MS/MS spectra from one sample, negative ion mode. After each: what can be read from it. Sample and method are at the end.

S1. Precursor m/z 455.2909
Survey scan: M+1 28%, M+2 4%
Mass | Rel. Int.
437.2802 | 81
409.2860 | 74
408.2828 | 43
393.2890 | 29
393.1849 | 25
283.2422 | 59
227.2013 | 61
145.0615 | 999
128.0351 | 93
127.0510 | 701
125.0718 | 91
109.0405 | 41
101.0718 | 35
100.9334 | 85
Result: Ion formula C27H39N2O4-; adduct and structure open. Confidence 1.00. Eluted at 5.7 min. Collision energy 30.
Assigned peaks: 109.0405 = C5H5N2O- | 125.0718 = C6H9N2O- | 127.0510 = C5H7N2O2- | 128.0351 = C5H6NO3- | 145.0615 = C5H9N2O3- | 227.2013 = C14H27O2- | 283.2422 = C21H31- | 409.2860 = C26H37N2O2- | 437.2802 = C27H37N2O3-

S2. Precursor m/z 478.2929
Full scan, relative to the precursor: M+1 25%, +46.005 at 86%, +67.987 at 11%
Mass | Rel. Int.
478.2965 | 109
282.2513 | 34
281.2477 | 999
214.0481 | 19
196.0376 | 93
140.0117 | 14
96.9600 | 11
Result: Level 3: LPE 18:1 | C23H46NO7P | [M-H]-. Double-bond position and branching are not determined. Eluted at 5.7 min. Collision energy 30.
Assigned peaks: 196.0376 = C5H11NO5P- | 281.2477 = C18H33O2- | 478.2965 = C23H45NO7P- (precursor)

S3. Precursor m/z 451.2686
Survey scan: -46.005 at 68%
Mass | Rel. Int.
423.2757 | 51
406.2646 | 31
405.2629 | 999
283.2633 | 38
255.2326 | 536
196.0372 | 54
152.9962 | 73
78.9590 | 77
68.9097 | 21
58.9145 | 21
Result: Ion formula C25H39O7-; adduct and structure open. Likely class: Steroids and steroid derivatives. Confidence 1.00. Eluted at 5.8 min. Collision energy 30.
Assigned peaks: 255.2326 = C16H31O2- | 405.2629 = C24H37O5-

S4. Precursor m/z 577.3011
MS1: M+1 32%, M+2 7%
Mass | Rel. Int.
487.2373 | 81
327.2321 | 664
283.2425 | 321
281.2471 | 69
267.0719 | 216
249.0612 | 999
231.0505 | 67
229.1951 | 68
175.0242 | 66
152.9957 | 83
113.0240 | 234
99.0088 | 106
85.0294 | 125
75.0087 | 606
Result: Ion formula C31H45O10-; adduct and structure open. Confidence 0.93. Eluted at 5.8 min. Collision energy 30.
Assigned peaks: 75.0087 = C2H3O3- | 85.0294 = C4H5O2- | 99.0088 = C4H3O3- | 113.0240 = C5H5O3- | 175.0242 = C6H7O6- | 229.1951 = C17H25- | 231.0505 = C9H11O7- | 249.0612 = C9H13O8- | 267.0719 = C9H15O9- | 281.2471 = C18H33O2- | 283.2425 = C21H31- | 327.2321 = C22H31O2-

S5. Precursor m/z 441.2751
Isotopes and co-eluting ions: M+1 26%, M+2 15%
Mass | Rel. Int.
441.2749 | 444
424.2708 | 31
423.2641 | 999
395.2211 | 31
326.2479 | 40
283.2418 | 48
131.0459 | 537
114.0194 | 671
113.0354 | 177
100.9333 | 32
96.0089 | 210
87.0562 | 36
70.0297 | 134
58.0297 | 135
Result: Likely formula C26H38N2O4 ([M-H]-, ion C26H37N2O4-). Confidence 0.99. Eluted at 5.8 min. Collision energy 30.
Assigned peaks: 58.0297 = C2H4NO- | 70.0297 = C3H4NO- | 96.0089 = C4H2NO2- | 113.0354 = C4H5N2O2- | 114.0194 = C4H4NO3- | 131.0459 = C4H7N2O3- | 283.2418 = C21H31- | 423.2641 = C26H35N2O3- | 441.2749 = C26H37N2O4- (precursor)

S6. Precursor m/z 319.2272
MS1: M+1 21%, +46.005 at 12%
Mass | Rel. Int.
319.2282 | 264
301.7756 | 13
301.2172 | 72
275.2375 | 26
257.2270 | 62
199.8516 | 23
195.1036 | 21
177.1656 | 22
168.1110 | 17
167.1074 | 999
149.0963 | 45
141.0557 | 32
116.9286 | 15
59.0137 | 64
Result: Likely formula C20H32O3 ([M-H]-, ion C20H31O3-). Confidence 0.93. Eluted at 5.8 min. Collision energy 30.
Assigned peaks: 59.0137 = C2H3O2- | 149.0963 = C10H13O- | 167.1074 = C10H15O2- | 257.2270 = C19H29- | 301.2172 = C20H29O2- | 319.2282 = C20H31O3- (precursor)

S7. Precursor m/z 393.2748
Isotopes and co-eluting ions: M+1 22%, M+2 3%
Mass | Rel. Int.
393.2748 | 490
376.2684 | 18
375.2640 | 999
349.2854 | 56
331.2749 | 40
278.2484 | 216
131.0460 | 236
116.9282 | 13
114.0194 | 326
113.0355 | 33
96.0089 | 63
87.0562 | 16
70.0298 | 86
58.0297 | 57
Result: Ion formula C22H37N2O4-; adduct and structure open. Confidence 1.00. Eluted at 5.8 min. Collision energy 30.
Assigned peaks: 58.0297 = C2H4NO- | 70.0298 = C3H4NO- | 96.0089 = C4H2NO2- | 114.0194 = C4H4NO3- | 131.0460 = C4H7N2O3- | 278.2484 = C18H32NO- | 331.2749 = C21H35N2O- | 349.2854 = C21H37N2O2- | 375.2640 = C22H35N2O3- | 393.2748 = C22H37N2O4- (precursor)

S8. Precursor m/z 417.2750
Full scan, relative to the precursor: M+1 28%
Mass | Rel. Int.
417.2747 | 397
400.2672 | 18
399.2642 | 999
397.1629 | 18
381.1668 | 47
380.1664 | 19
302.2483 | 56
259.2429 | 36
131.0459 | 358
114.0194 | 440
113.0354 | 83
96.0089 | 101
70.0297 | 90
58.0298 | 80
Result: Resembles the [M-H]- spectrum of Asn-UDCA (CC(CCC(=O)NC(CC(N)=O)C(=O)O)C1CCC2C3C(O)CC4CC(O)CCC4(C)C3CCC12C, m/z 505.3283); the precursor differs by -C4H8O2. Likely C24H38N2O4, observed as [M-H]-. Treat the relationship as a lead only. Eluted at 5.8 min. Collision energy 30.
Assigned peaks: 70.0297 = C3H4NO- | 96.0089 = C4H2NO2- | 113.0354 = C4H5N2O2- | 114.0194 = C4H4NO3- | 131.0459 = C4H7N2O3- | 302.2483 = C20H32NO- | 399.2642 = C24H35N2O3- | 417.2747 = C24H37N2O4- (precursor)

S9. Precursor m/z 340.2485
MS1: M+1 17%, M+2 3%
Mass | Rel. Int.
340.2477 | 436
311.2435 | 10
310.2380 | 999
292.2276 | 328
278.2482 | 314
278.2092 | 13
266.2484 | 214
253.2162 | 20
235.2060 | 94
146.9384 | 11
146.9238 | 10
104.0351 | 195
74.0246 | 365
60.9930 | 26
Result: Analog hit: FA 18:1 amide of serine | [M-H]- | delta -28.0313 | -C2H4. So [M-H]- of C19H35NO4. Reads as C2H4 fewer (chain two carbons shorter). Eluted at 5.8 min. Collision energy 30.
Assigned peaks: 60.9930 = CHO3- | 74.0246 = C2H4NO2- | 104.0351 = C3H6NO3- | 235.2060 = C16H27O- | 253.2162 = C16H29O2- | 266.2484 = C17H32NO- | 278.2482 = C18H32NO- | 292.2276 = C18H30NO2- | 310.2380 = C18H32NO3- | 340.2477 = C19H34NO4- (precursor)

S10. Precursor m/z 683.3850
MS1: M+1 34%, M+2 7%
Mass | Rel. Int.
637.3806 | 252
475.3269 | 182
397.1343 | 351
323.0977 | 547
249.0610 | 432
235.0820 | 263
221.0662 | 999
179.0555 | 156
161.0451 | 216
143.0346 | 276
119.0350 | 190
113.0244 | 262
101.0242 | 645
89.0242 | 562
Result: Ion formula C32H59O15-; adduct and structure open. Confidence 0.97. Eluted at 5.8 min. Collision energy 30.
Assigned peaks: 89.0242 = C3H5O3- | 101.0242 = C4H5O3- | 113.0244 = C5H5O3- | 119.0350 = C4H7O4- | 143.0346 = C6H7O4- | 161.0451 = C6H9O5- | 179.0555 = C6H11O6- | 221.0662 = C8H13O7- | 235.0820 = C9H15O7- | 249.0610 = C9H13O8- | 323.0977 = C12H19O10- | 397.1343 = C15H25O12- | 475.3269 = C25H47O8- | 637.3806 = C31H57O13-

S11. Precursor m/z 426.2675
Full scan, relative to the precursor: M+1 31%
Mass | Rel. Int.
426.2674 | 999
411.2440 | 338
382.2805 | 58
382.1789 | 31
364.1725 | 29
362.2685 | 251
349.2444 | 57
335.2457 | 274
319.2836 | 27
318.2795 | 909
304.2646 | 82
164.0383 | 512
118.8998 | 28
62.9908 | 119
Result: Likely formula C23H41NO4S ([M-H]-, ion C23H40NO4S-). Confidence 0.98. Eluted at 5.8 min. Collision energy 30.
Assigned peaks: 62.9908 = CH3OS- | 164.0383 = C5H10NO3S- | 304.2646 = C20H34NO- | 318.2795 = C21H36NO- | 335.2457 = C20H33NO3-• | 362.2685 = C22H36NO3- | 411.2440 = C22H37NO4S-• | 426.2674 = C23H40NO4S- (precursor)

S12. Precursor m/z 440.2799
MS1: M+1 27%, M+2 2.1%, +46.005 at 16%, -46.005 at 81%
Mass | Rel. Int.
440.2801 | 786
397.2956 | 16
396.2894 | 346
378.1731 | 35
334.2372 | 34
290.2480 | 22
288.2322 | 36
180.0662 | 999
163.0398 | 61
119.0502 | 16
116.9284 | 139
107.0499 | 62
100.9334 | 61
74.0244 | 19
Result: Ion formula C27H38NO4-; adduct and structure open. Confidence 1.00. Eluted at 5.8 min. Collision energy 30.
Assigned peaks: 107.0499 = C7H7O- | 163.0398 = C9H7O3- | 180.0662 = C9H10NO3- | 396.2894 = C26H38NO2- | 440.2801 = C27H38NO4- (precursor)

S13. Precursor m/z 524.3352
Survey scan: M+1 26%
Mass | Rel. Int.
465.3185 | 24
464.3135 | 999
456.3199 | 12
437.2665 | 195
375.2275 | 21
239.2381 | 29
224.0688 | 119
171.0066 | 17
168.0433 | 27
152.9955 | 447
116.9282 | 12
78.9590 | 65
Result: Ion formula C25H51NO8P-; adduct and structure open. Likely class: Glycerophospholipids. Confidence 0.99. Eluted at 5.8 min. Collision energy 30.
Assigned peaks: 78.9590 = O3P- | 152.9955 = C3H6O5P- | 224.0688 = C7H15NO5P- | 437.2665 = C21H42O7P- | 464.3135 = C23H47NO6P-

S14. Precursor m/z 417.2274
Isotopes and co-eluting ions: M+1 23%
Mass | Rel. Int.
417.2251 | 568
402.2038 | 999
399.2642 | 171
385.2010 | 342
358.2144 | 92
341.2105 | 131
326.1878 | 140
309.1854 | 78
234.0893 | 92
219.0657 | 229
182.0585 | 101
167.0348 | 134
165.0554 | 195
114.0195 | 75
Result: Likely formula C24H34O6 ([M-H]-, ion C24H33O6-). Confidence 0.98. Eluted at 5.9 min. Collision energy 30.
Assigned peaks: 165.0554 = C9H9O3- | 167.0348 = C8H7O4- | 182.0585 = C9H10O4-• | 219.0657 = C12H11O4- | 309.1854 = C21H25O2- | 326.1878 = C21H26O3-• | 341.2105 = C22H29O3- | 385.2010 = C23H29O5- | 402.2038 = C23H30O6-• | 417.2251 = C24H33O6- (precursor)

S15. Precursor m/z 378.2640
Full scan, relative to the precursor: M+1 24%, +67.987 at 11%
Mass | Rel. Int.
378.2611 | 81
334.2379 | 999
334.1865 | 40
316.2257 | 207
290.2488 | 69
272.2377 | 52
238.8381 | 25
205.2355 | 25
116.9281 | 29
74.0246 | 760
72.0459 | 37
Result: Likely formula C22H37NO4 ([M-H]-, ion C22H36NO4-). Likely class: Carboxylic acids and derivatives. Confidence 0.99. Eluted at 5.9 min. Collision energy 30.
Assigned peaks: 74.0246 = C2H4NO2- | 272.2377 = C19H30N- | 290.2488 = C19H32NO- | 334.2379 = C20H32NO3- | 378.2611 = C22H36NO4- (precursor)

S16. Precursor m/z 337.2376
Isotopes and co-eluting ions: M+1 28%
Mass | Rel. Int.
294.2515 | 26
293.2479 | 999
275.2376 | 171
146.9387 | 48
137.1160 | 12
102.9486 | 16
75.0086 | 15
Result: Likely formula C20H34O4 ([M-H]-, ion C20H33O4-). Confidence 0.99. Eluted at 5.9 min. Collision energy 30.
Assigned peaks: 275.2376 = C19H31O- | 293.2479 = C19H33O2-

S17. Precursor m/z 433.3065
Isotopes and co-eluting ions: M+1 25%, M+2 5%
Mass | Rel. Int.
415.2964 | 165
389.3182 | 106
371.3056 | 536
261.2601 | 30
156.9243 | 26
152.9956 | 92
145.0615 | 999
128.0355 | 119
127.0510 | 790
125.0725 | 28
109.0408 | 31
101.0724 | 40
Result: Likely formula C25H42N2O4 ([M-H]-, ion C25H41N2O4-). Likely class: Carboxylic acids and derivatives. Confidence 0.98. Eluted at 5.9 min. Collision energy 30.
Assigned peaks: 101.0724 = C4H9N2O- | 127.0510 = C5H7N2O2- | 128.0355 = C5H6NO3- | 145.0615 = C5H9N2O3- | 371.3056 = C24H39N2O- | 415.2964 = C25H39N2O3-

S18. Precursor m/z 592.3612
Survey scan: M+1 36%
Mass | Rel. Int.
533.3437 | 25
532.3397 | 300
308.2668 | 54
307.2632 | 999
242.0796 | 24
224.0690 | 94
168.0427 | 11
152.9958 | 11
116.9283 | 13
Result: [M+HCOO]- of LPC 20:2, C28H54NO7P (rule-based lipid annotation). Double-bond position and branching are not determined. Eluted at 5.9 min. Collision energy 30.
Assigned peaks: 224.0690 = C7H15NO5P- | 307.2632 = C20H35O2- | 532.3397 = C27H51NO7P-

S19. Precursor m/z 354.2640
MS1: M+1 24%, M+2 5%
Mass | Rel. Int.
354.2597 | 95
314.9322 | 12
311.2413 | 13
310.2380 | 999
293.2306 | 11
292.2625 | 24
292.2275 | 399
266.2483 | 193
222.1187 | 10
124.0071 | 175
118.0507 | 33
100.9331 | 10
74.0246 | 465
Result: Likely formula C20H37NO4 ([M-H]-, ion C20H36NO4-). Confidence 0.99. Eluted at 5.9 min. Collision energy 30.
Assigned peaks: 74.0246 = C2H4NO2- | 266.2483 = C17H32NO- | 292.2275 = C18H30NO2- | 310.2380 = C18H32NO3-

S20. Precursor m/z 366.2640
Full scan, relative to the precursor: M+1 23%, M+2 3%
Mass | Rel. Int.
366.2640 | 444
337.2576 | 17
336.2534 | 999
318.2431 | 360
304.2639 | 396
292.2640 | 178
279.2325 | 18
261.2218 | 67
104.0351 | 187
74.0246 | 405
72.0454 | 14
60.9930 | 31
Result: Ion formula C21H36NO4-; adduct and structure open. Confidence 1.00. Eluted at 5.9 min. Collision energy 30.
Assigned peaks: 74.0246 = C2H4NO2- | 104.0351 = C3H6NO3- | 261.2218 = C18H29O- | 292.2640 = C19H34NO- | 304.2639 = C20H34NO- | 318.2431 = C20H32NO2- | 336.2534 = C20H34NO3- | 366.2640 = C21H36NO4- (precursor)

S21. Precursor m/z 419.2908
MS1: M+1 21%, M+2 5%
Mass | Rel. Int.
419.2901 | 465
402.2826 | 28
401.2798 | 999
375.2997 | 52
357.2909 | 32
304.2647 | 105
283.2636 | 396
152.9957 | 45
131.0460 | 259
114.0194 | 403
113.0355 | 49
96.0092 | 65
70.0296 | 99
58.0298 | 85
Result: Likely formula C24H40N2O4 ([M-H]-, ion C24H39N2O4-). Confidence 0.96. Eluted at 6.0 min. Collision energy 30.
Assigned peaks: 58.0298 = C2H4NO- | 70.0296 = C3H4NO- | 96.0092 = C4H2NO2- | 113.0355 = C4H5N2O2- | 114.0194 = C4H4NO3- | 131.0460 = C4H7N2O3- | 283.2636 = C18H35O2- | 304.2647 = C20H34NO- | 401.2798 = C24H37N2O3- | 419.2901 = C24H39N2O4- (precursor)

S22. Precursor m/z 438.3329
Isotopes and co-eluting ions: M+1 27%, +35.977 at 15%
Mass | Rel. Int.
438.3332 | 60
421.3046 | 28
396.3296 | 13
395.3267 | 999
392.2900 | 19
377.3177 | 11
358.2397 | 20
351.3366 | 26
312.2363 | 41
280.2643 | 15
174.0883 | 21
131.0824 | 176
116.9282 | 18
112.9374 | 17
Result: Likely formula C24H45N3O4 ([M-H]-, ion C24H44N3O4-). Likely class: Carboxylic acids and derivatives. Confidence 1.00. Eluted at 6.0 min. Collision energy 30.
Assigned peaks: 131.0824 = C5H11N2O2- | 395.3267 = C23H43N2O3- | 438.3332 = C24H44N3O4- (precursor)

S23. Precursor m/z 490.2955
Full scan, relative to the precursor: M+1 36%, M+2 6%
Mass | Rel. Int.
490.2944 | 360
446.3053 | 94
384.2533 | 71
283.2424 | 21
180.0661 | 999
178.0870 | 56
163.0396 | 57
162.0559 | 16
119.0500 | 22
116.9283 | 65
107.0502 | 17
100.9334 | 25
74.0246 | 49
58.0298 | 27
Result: Likely formula C31H41NO4 ([M-H]-, ion C31H40NO4-). Likely class: Carboxylic acids and derivatives. Confidence 0.99. Eluted at 6.0 min. Collision energy 30.
Assigned peaks: 74.0246 = C2H4NO2- | 163.0396 = C9H7O3- | 178.0870 = C10H12NO2- | 180.0661 = C9H10NO3- | 384.2533 = C24H34NO3- | 446.3053 = C30H40NO2- | 490.2944 = C31H40NO4- (precursor)

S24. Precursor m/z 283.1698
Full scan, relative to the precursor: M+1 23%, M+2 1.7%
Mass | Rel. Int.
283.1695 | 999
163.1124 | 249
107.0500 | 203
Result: Likely formula C19H24O2 ([M-H]-, ion C19H23O2-). Confidence 0.99. Eluted at 6.0 min. Collision energy 30.
Assigned peaks: 107.0500 = C7H7O- | 163.1124 = C11H15O- | 283.1695 = C19H23O2- (precursor)
Ranked candidates for C19H24O2 [M-H]-: Cc1ccc(O)c(Cc2cc(C)cc(C(C)(C)C)c2O)c1 47% | something else 53%

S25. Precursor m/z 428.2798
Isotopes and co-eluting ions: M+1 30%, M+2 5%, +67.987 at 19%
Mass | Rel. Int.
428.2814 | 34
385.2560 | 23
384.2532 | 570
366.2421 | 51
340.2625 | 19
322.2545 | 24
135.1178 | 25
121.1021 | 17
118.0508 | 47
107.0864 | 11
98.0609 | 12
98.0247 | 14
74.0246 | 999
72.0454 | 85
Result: Likely formula C26H39NO4 ([M-H]-, ion C26H38NO4-). Confidence 0.99. Eluted at 6.0 min. Collision energy 30.
Assigned peaks: 72.0454 = C3H6NO- | 74.0246 = C2H4NO2- | 118.0508 = C4H8NO3- | 366.2421 = C24H32NO2- | 384.2532 = C24H34NO3- | 428.2814 = C26H38NO4- (precursor)

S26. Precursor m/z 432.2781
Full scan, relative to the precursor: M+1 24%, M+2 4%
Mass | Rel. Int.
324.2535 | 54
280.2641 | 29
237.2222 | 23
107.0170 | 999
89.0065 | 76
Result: Likely formula C22H43NO5S ([M-H]-, ion C22H42NO5S-). Confidence 0.97. Eluted at 6.0 min. Collision energy 30.
Assigned peaks: 89.0065 = C3H5OS- | 107.0170 = C3H7O2S- | 324.2535 = C19H34NO3-
Ranked candidates for C22H43NO5S [M-H]-: CCCCCCCCCCCCCCCC(=O)NC(CSCC(O)CO)C(=O)O 49% | CCCCCCCCCCCCCCCC(=O)NC(CSC(CO)CO)C(=O)O 6% | something else 45%

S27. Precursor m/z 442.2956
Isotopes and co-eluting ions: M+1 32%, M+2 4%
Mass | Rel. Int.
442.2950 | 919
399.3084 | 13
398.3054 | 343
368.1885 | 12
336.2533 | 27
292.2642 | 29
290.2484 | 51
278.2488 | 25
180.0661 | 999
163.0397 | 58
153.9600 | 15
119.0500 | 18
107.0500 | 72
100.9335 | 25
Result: Ion formula C27H40NO4-; adduct and structure open. Likely class: Carboxylic acids and derivatives. Confidence 1.00. Eluted at 6.1 min. Collision energy 30.
Assigned peaks: 107.0500 = C7H7O- | 163.0397 = C9H7O3- | 180.0661 = C9H10NO3- | 290.2484 = C19H32NO- | 398.3054 = C26H40NO2- | 442.2950 = C27H40NO4- (precursor)

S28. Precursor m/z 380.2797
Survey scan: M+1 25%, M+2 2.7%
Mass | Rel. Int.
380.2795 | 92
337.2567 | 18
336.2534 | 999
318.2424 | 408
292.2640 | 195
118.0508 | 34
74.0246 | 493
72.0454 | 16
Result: Ion formula C22H38NO4-; adduct and structure open. Possibly formed in the source. Confidence 1.00. Eluted at 6.1 min. Collision energy 30.
Assigned peaks: 74.0246 = C2H4NO2- | 292.2640 = C19H34NO- | 318.2424 = C20H32NO2- | 336.2534 = C20H34NO3- | 380.2795 = C22H38NO4- (precursor)

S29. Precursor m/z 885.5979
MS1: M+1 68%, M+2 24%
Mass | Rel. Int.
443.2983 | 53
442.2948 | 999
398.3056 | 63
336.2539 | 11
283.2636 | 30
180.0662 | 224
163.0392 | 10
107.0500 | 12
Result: Ion formula C54H81N2O8-; adduct and structure open. This ion alone may not settle the call. Confidence 0.91. Eluted at 6.1 min. Collision energy 30.
Assigned peaks: 180.0662 = C9H10NO3- | 398.3056 = C26H40NO2- | 442.2948 = C27H40NO4-

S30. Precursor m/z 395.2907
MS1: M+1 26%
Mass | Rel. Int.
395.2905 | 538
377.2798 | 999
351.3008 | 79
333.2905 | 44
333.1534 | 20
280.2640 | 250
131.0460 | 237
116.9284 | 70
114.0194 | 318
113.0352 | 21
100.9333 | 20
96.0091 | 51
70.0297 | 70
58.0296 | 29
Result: Ion formula C22H39N2O4-; adduct and structure open. Confidence 1.00. Eluted at 6.1 min. Collision energy 30.
Assigned peaks: 70.0297 = C3H4NO- | 96.0091 = C4H2NO2- | 114.0194 = C4H4NO3- | 131.0460 = C4H7N2O3- | 280.2640 = C18H34NO- | 333.2905 = C21H37N2O- | 351.3008 = C21H39N2O2- | 377.2798 = C22H37N2O3- | 395.2905 = C22H39N2O4- (precursor)

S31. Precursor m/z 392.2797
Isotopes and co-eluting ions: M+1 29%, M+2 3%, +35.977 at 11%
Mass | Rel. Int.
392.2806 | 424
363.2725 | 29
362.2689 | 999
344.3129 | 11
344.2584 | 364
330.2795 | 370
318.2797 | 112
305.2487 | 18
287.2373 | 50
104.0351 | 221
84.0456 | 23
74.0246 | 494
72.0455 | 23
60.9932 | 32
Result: Likely formula C23H39NO4 ([M-H]-, ion C23H38NO4-). Confidence 0.99. Eluted at 6.1 min. Collision energy 30.
Assigned peaks: 74.0246 = C2H4NO2- | 104.0351 = C3H6NO3- | 287.2373 = C20H31O- | 318.2797 = C21H36NO- | 330.2795 = C22H36NO- | 344.2584 = C22H34NO2- | 362.2689 = C22H36NO3- | 392.2806 = C23H38NO4- (precursor)

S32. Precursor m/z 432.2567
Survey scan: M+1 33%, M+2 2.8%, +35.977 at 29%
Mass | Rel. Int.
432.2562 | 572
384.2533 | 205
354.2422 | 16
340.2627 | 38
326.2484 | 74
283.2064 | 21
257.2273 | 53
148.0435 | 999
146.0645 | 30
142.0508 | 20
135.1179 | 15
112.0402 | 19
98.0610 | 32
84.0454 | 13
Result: Likely formula C25H39NO3S ([M-H]-, ion C25H38NO3S-). Confidence 0.92. Eluted at 6.1 min. Collision energy 30.
Assigned peaks: 148.0435 = C5H10NO2S- | 257.2273 = C19H29- | 326.2484 = C22H32NO- | 384.2533 = C24H34NO3- | 432.2562 = C25H38NO3S- (precursor)

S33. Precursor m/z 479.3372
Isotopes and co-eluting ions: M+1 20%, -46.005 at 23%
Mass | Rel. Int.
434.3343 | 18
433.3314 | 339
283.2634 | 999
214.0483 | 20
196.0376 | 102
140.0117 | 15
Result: Ion formula C28H47O6-; adduct and structure open. Confidence 0.99. Eluted at 6.2 min. Collision energy 30.
Assigned peaks: 196.0376 = C9H8O5-• | 283.2634 = C18H35O2- | 433.3314 = C27H45O4-

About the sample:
Source: Mus musculus
MS platform: Thermo Orbitrap Exploris 120
Run details: treatment: saline control (gavage); extract: 80% methanol-water; time: 8 weeks; strain: C57BL/6J; dose: 0 mg/kg; material: ileal contents
Study: High fluoride exposure disrupts the intestinal microbiota and induces intestinal barrier damage
Repository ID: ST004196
